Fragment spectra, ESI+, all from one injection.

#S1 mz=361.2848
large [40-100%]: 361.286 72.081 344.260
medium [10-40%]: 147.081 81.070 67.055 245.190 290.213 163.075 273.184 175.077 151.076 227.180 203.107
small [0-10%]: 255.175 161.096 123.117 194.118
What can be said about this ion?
The ion is C22H37N2O2+. Estimated probability 0.99. tR 4.6 min.
Fragment ions: 361.286 C22H37N2O2+ precursor; 344.260 C22H34NO2+; 290.213 C18H28NO2+; 273.184 C18H25O2+; 245.190 C17H25O+; 227.180 C17H23+; 203.107 C13H15O2+; 194.118 C11H16NO2+; 163.075 C10H11O2+; 161.096 C11H13O+; 151.076 C9H11O2+; 147.081 C10H11O+; 123.117 C9H15+; 81.070 C6H9+; 72.081 C4H10N+; 67.055 C5H7+

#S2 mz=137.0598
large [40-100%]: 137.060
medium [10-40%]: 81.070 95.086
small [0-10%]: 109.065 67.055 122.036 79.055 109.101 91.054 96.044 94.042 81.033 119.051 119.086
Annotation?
The ion is C8H9O2+. Estimated probability 1.00. tR 4.4 min.
Fragment ions: 137.060 C8H9O2+ precursor; 122.036 C7H6O2+•; 109.065 C7H9O+; 94.042 C6H6O+•; 91.054 C7H7+; 81.070 C6H9+; 81.033 C5H5O+; 79.055 C6H7+; 67.055 C5H7+

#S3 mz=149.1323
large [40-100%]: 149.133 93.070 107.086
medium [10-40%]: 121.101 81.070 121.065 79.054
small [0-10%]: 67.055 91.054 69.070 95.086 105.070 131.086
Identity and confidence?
The ion is C11H17+. Estimated probability 1.00. tR 4.4 min.
Fragment ions: 149.133 C11H17+ precursor; 121.101 C9H13+; 107.086 C8H11+; 105.070 C8H9+; 95.086 C7H11+; 93.070 C7H9+; 91.054 C7H7+; 81.070 C6H9+; 79.054 C6H7+; 69.070 C5H9+; 67.055 C5H7+

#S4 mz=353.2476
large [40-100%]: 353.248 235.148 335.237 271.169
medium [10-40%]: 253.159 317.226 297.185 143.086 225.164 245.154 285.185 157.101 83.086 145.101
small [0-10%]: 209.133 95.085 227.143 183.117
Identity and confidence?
The ion is C24H33O2+. Likely class: Steroids and steroid derivatives. Estimated probability 0.99. tR 4.6 min.
Fragment ions: 353.248 C24H33O2+ precursor; 335.237 C24H31O+; 317.226 C24H29+; 297.185 C20H25O2+; 285.185 C19H25O2+; 271.169 C18H23O2+; 253.159 C18H21O+; 245.154 C16H21O2+; 235.148 C18H19+; 227.143 C16H19O+; 225.164 C17H21+; 209.133 C16H17+; 183.117 C14H15+; 157.101 C12H13+; 145.101 C11H13+; 143.086 C11H11+; 95.085 C7H11+; 83.086 C6H11+

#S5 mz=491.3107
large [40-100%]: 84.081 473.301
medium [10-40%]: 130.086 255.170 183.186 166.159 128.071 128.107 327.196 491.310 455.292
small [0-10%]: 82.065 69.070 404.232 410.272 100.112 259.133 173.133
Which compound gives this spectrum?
Ion formula probably C27H43N2O6+. Estimated probability 0.77. tR 4.6 min.
Fragment ions: 491.310 C27H43N2O6+ precursor; 473.301 C27H41N2O5+; 455.292 C27H39N2O4+; 327.196 C21H27O3+; 259.133 C16H19O3+; 255.170 C13H23N2O3+; 183.186 C11H23N2+; 173.133 C13H17+; 166.159 C11H20N+; 130.086 C6H12NO2+; 128.107 C7H14NO+; 128.071 C6H10NO2+; 100.112 C6H14N+; 84.081 C5H10N+; 82.065 C5H8N+; 69.070 C5H9+

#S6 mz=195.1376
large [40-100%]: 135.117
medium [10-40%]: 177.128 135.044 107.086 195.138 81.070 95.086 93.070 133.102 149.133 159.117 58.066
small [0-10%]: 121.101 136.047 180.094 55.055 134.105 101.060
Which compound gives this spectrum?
Ion C12H19O2+, likely [M+H]+ of C12H18O2; structure open. Likely class: Lactones. Estimated probability 0.97. tR 4.7 min.
Fragment ions: 195.138 C12H19O2+ precursor; 177.128 C12H17O+; 159.117 C12H15+; 149.133 C11H17+; 135.117 C10H15+; 133.102 C10H13+; 121.101 C9H13+; 107.086 C8H11+; 101.060 C5H9O2+; 95.086 C7H11+; 93.070 C7H9+; 81.070 C6H9+; 55.055 C4H7+

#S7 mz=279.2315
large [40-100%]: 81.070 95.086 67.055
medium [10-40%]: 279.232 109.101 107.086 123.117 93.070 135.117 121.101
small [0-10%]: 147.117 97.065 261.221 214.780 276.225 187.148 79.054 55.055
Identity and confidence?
The ion is C18H31O2+. Likely class: Fatty Acyls. Estimated probability 1.00. tR 4.8 min.
Fragment ions: 279.232 C18H31O2+ precursor; 261.221 C18H29O+; 147.117 C11H15+; 135.117 C10H15+; 123.117 C9H15+; 121.101 C9H13+; 109.101 C8H13+; 107.086 C8H11+; 97.065 C6H9O+; 95.086 C7H11+; 93.070 C7H9+; 81.070 C6H9+; 79.054 C6H7+; 67.055 C5H7+; 55.055 C4H7+

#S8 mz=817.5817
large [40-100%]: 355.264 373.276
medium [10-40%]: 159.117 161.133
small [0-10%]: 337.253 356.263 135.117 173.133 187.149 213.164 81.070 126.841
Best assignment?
The ion is C48H81O10+. Likely class: Steroids and steroid derivatives. Estimated probability 1.00. tR 4.5 min.
Fragment ions: 373.276 C24H37O3+; 355.264 C24H35O2+; 337.253 C24H33O+; 213.164 C16H21+; 187.149 C14H19+; 173.133 C13H17+; 161.133 C12H17+; 159.117 C12H15+; 135.117 C10H15+; 81.070 C6H9+
Structure candidates for C24H40O5 [2M+H]+, most likely first: Muricholic acid, CC(CCC(=O)O)C1CCC2C3C(O)C(O)C4CC(O)CCC4(C)C3CCC12C, p=0.30; 3a,4b,7a-trihydroxy-5b-cholanoic acid, CC(CCC(=O)O)C1CCC2C3C(O)CC4C(O)C(O)CCC4(C)C3CCC12C, p=0.03; something else, p=0.67

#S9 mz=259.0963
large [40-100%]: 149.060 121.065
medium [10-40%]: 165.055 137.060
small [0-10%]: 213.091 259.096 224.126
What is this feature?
The ion is C15H15O4+. Likely class: Stilbenes. Estimated probability 1.00. tR 4.4 min.
Fragment ions: 259.096 C15H15O4+ precursor; 213.091 C14H13O2+; 165.055 C9H9O3+; 149.060 C9H9O2+; 137.060 C8H9O2+; 121.065 C8H9O+

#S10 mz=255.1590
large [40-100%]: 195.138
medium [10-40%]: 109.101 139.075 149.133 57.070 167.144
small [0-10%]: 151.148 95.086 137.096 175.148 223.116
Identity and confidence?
Ion C14H23O4+, likely [M+H]+ of C14H22O4; structure open. Estimated probability 0.91. tR 4.8 min.
Fragment ions: 195.138 C12H19O2+; 175.148 C13H19+; 167.144 C11H19O+; 151.148 C11H19+; 149.133 C11H17+; 139.075 C8H11O2+; 137.096 C9H13O+; 109.101 C8H13+; 95.086 C7H11+; 57.070 C4H9+

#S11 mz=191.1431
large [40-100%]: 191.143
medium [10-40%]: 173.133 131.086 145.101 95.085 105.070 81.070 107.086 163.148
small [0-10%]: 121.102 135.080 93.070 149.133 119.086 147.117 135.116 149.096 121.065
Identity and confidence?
The ion is C13H19O+. Estimated probability 1.00. tR 4.6 min.
Fragment ions: 191.143 C13H19O+ precursor; 173.133 C13H17+; 163.148 C12H19+; 149.133 C11H17+; 149.096 C10H13O+; 147.117 C11H15+; 145.101 C11H13+; 135.116 C10H15+; 135.080 C9H11O+; 131.086 C10H11+; 121.102 C9H13+; 121.065 C8H9O+; 119.086 C9H11+; 107.086 C8H11+; 105.070 C8H9+; 95.085 C7H11+; 93.070 C7H9+; 81.070 C6H9+

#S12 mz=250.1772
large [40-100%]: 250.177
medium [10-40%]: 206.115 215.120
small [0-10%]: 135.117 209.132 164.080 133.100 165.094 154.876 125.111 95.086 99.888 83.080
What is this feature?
The ion is C13H25NNaO2+. This ion alone may not settle the call. Estimated probability 0.95. tR 4.7 min.
Fragment ions: 250.177 C13H25NNaO2+ precursor; 206.115 C10H17NNaO2+; 135.117 C10H15+; 133.100 C10H13+; 95.086 C7H11+

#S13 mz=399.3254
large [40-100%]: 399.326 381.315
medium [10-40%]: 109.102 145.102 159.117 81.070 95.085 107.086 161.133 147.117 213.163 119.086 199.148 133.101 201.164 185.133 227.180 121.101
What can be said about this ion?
The ion is C27H43O2+. Likely class: Steroids and steroid derivatives. Estimated probability 1.00. tR 4.4 min.
Fragment ions: 399.326 C27H43O2+ precursor; 381.315 C27H41O+; 227.180 C17H23+; 213.163 C16H21+; 201.164 C15H21+; 199.148 C15H19+; 185.133 C14H17+; 161.133 C12H17+; 159.117 C12H15+; 147.117 C11H15+; 145.102 C11H13+; 133.101 C10H13+; 121.101 C9H13+; 119.086 C9H11+; 109.102 C8H13+; 107.086 C8H11+; 95.085 C7H11+; 81.070 C6H9+

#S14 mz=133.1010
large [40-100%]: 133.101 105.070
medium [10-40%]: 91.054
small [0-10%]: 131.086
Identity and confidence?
The ion is C10H13+. Estimated probability 1.00. tR 4.3 min.
Fragment ions: 133.101 C10H13+ precursor; 105.070 C8H9+; 91.054 C7H7+

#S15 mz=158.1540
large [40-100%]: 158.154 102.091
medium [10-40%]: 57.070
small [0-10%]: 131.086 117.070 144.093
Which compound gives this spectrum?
Ion C9H20NO+, likely [M+H]+ of C9H19NO; structure open. Estimated probability 0.98. tR 4.6 min.
Fragment ions: 158.154 C9H20NO+ precursor; 102.091 C5H12NO+; 57.070 C4H9+

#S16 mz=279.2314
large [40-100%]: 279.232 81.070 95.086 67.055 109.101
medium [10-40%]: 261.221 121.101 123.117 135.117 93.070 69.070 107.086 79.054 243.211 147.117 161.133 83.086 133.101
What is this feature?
The ion is C18H31O2+. Likely class: Fatty Acyls. Estimated probability 1.00. tR 4.3 min.
Fragment ions: 279.232 C18H31O2+ precursor; 261.221 C18H29O+; 243.211 C18H27+; 161.133 C12H17+; 147.117 C11H15+; 135.117 C10H15+; 133.101 C10H13+; 123.117 C9H15+; 121.101 C9H13+; 109.101 C8H13+; 107.086 C8H11+; 95.086 C7H11+; 93.070 C7H9+; 83.086 C6H11+; 81.070 C6H9+; 79.054 C6H7+; 69.070 C5H9+; 67.055 C5H7+

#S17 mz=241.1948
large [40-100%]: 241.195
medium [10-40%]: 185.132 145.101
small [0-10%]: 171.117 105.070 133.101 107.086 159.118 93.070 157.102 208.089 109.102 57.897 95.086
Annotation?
The ion is C18H25+. Estimated probability 0.99. tR 4.3 min.
Fragment ions: 241.195 C18H25+ precursor; 185.132 C14H17+; 171.117 C13H15+; 159.118 C12H15+; 157.102 C12H13+; 145.101 C11H13+; 133.101 C10H13+; 109.102 C8H13+; 107.086 C8H11+; 105.070 C8H9+; 95.086 C7H11+; 93.070 C7H9+
Structure candidates, most likely first: 19 norandrosterone, CC12CCC3C4CCC(O)CC4CCC3C1CCC2=O as [M+H-2H2O]+, p=0.17; CC1=C2CCC3C4=C(CCC3C2CC1)CC(O)CC4 as [M+H-H2O]+, p=0.05; something else, p=0.78

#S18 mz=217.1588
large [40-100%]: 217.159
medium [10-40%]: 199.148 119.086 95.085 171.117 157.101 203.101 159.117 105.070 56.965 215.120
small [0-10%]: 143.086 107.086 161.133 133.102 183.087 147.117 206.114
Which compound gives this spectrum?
The ion is C15H21O+. Likely class: Prenol lipids. Estimated probability 1.00. tR 4.6 min.
Fragment ions: 217.159 C15H21O+ precursor; 199.148 C15H19+; 171.117 C13H15+; 161.133 C12H17+; 159.117 C12H15+; 157.101 C12H13+; 147.117 C11H15+; 143.086 C11H11+; 133.102 C10H13+; 119.086 C9H11+; 107.086 C8H11+; 105.070 C8H9+; 95.085 C7H11+

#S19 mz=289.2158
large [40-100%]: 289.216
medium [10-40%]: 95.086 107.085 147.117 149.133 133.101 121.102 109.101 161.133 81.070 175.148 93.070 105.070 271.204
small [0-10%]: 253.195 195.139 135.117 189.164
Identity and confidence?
The ion is C19H29O2+. Estimated probability 1.00. tR 4.7 min.
Fragment ions: 289.216 C19H29O2+ precursor; 253.195 C19H25+; 195.139 C12H19O2+; 189.164 C14H21+; 175.148 C13H19+; 161.133 C12H17+; 149.133 C11H17+; 147.117 C11H15+; 135.117 C10H15+; 133.101 C10H13+; 121.102 C9H13+; 109.101 C8H13+; 107.085 C8H11+; 105.070 C8H9+; 95.086 C7H11+; 93.070 C7H9+; 81.070 C6H9+

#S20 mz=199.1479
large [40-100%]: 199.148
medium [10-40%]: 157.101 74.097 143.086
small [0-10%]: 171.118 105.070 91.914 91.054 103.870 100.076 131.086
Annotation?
The ion is C15H19+. Estimated probability 1.00. tR 4.3 min.
Fragment ions: 199.148 C15H19+ precursor; 171.118 C13H15+; 157.101 C12H13+; 143.086 C11H11+; 131.086 C10H11+; 105.070 C8H9+; 91.054 C7H7+

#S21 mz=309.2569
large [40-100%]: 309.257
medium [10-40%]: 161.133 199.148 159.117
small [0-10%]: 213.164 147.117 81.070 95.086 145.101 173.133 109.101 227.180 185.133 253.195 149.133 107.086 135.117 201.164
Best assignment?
The ion is C23H33+. This ion alone may not settle the call. Estimated probability 0.91. tR 4.5 min.
Fragment ions: 309.257 C23H33+ precursor; 253.195 C19H25+; 227.180 C17H23+; 213.164 C16H21+; 201.164 C15H21+; 199.148 C15H19+; 185.133 C14H17+; 173.133 C13H17+; 161.133 C12H17+; 159.117 C12H15+; 149.133 C11H17+; 147.117 C11H15+; 145.101 C11H13+; 135.117 C10H15+; 109.101 C8H13+; 107.086 C8H11+; 95.086 C7H11+; 81.070 C6H9+

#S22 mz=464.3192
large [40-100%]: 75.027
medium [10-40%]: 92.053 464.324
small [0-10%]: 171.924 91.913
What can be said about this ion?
The ion is C27H46NO3S+. This ion alone may not settle the call. Estimated probability 0.91. tR 4.9 min.
Fragment ions: 464.324 C27H46NO3S+ precursor; 92.053 C3H10NS+; 75.027 C3H7S+

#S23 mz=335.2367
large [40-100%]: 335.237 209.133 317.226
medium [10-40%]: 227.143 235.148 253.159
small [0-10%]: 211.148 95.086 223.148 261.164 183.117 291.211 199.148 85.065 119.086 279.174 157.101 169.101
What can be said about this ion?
Ion formula probably C24H31O+. Estimated probability 0.85. tR 4.6 min.
Fragment ions: 335.237 C24H31O+ precursor; 317.226 C24H29+; 291.211 C22H27+; 279.174 C20H23O+; 261.164 C20H21+; 253.159 C18H21O+; 235.148 C18H19+; 227.143 C16H19O+; 223.148 C17H19+; 211.148 C16H19+; 209.133 C16H17+; 199.148 C15H19+; 183.117 C14H15+; 169.101 C13H13+; 157.101 C12H13+; 119.086 C9H11+; 95.086 C7H11+; 85.065 C5H9O+

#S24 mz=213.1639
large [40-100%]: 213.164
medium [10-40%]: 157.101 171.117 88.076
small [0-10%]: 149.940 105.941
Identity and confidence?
The ion is C16H21+. Estimated probability 0.97. tR 4.7 min.
Fragment ions: 213.164 C16H21+ precursor; 171.117 C13H15+; 157.101 C12H13+

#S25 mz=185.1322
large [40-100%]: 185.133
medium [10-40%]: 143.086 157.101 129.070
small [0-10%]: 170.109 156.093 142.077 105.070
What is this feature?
The ion is C14H17+. Estimated probability 1.00. tR 4.5 min.
Fragment ions: 185.133 C14H17+ precursor; 170.109 C13H14+•; 157.101 C12H13+; 156.093 C12H12+•; 143.086 C11H11+; 142.077 C11H10+•; 129.070 C10H9+; 105.070 C8H9+

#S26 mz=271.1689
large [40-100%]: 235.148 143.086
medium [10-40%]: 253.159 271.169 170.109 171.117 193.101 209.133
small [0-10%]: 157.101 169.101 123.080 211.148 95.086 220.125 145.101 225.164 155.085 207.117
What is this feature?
The ion is C18H23O2+. Estimated probability 0.99. tR 4.6 min.
Fragment ions: 271.169 C18H23O2+ precursor; 253.159 C18H21O+; 235.148 C18H19+; 225.164 C17H21+; 211.148 C16H19+; 209.133 C16H17+; 207.117 C16H15+; 193.101 C15H13+; 171.117 C13H15+; 170.109 C13H14+•; 169.101 C13H13+; 157.101 C12H13+; 155.085 C12H11+; 145.101 C11H13+; 143.086 C11H11+; 123.080 C8H11O+; 95.086 C7H11+

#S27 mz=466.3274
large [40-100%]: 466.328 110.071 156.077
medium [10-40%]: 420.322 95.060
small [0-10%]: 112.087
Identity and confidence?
The ion is C25H44N3O5+. Estimated probability 0.99. tR 4.5 min.
Fragment ions: 466.328 C25H44N3O5+ precursor; 420.322 C24H42N3O3+; 156.077 C6H10N3O2+; 112.087 C5H10N3+; 110.071 C5H8N3+; 95.060 C5H7N2+

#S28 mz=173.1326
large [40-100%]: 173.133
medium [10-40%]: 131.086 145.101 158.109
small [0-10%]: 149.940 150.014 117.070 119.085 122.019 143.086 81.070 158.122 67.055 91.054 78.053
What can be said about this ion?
The ion is C13H17+. Estimated probability 1.00. tR 4.7 min.
Fragment ions: 173.133 C13H17+ precursor; 158.109 C12H14+•; 145.101 C11H13+; 143.086 C11H11+; 131.086 C10H11+; 119.085 C9H11+; 117.070 C9H9+; 91.054 C7H7+; 81.070 C6H9+; 67.055 C5H7+

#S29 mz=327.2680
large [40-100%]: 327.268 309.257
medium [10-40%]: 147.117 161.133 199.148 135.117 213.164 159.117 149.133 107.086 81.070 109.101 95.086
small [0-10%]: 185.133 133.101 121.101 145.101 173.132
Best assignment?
The ion is C23H35O+. Likely class: Steroids and steroid derivatives. Estimated probability 1.00. tR 4.5 min.
Fragment ions: 327.268 C23H35O+ precursor; 309.257 C23H33+; 213.164 C16H21+; 199.148 C15H19+; 185.133 C14H17+; 173.132 C13H17+; 161.133 C12H17+; 159.117 C12H15+; 149.133 C11H17+; 147.117 C11H15+; 145.101 C11H13+; 135.117 C10H15+; 133.101 C10H13+; 121.101 C9H13+; 109.101 C8H13+; 107.086 C8H11+; 95.086 C7H11+; 81.070 C6H9+
Structure candidates for C23H34O [M+H]+, most likely first: C=C1C=CCC23CCC4C(CCC5CC(O)CCC54C)C2CCC13, p=0.07; C#CC(C)C1CCC2C3CC=C4CC(O)CCC4(C)C3CCC12C, p=0.06; CC1CC(O)CC2CCC3=C4CCC5CCCCC5C4=CCC3C12, p=0.03; something else, p=0.84

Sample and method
Organism or sample type: Mus musculus
Instrument: Q Exactive
Preparation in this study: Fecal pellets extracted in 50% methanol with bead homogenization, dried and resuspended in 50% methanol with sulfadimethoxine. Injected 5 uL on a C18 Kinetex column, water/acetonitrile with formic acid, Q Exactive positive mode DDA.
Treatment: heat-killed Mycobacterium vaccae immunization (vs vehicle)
Social defeat: SHC
Method: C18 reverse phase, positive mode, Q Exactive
Time: day -1
Strain: C57BL/6N
Material: feces
Setting: chronic disruption of rhythms
Latitude and longitude as deposited: 40.10 N, 107.25 W
Project: ONR Primary - Stool
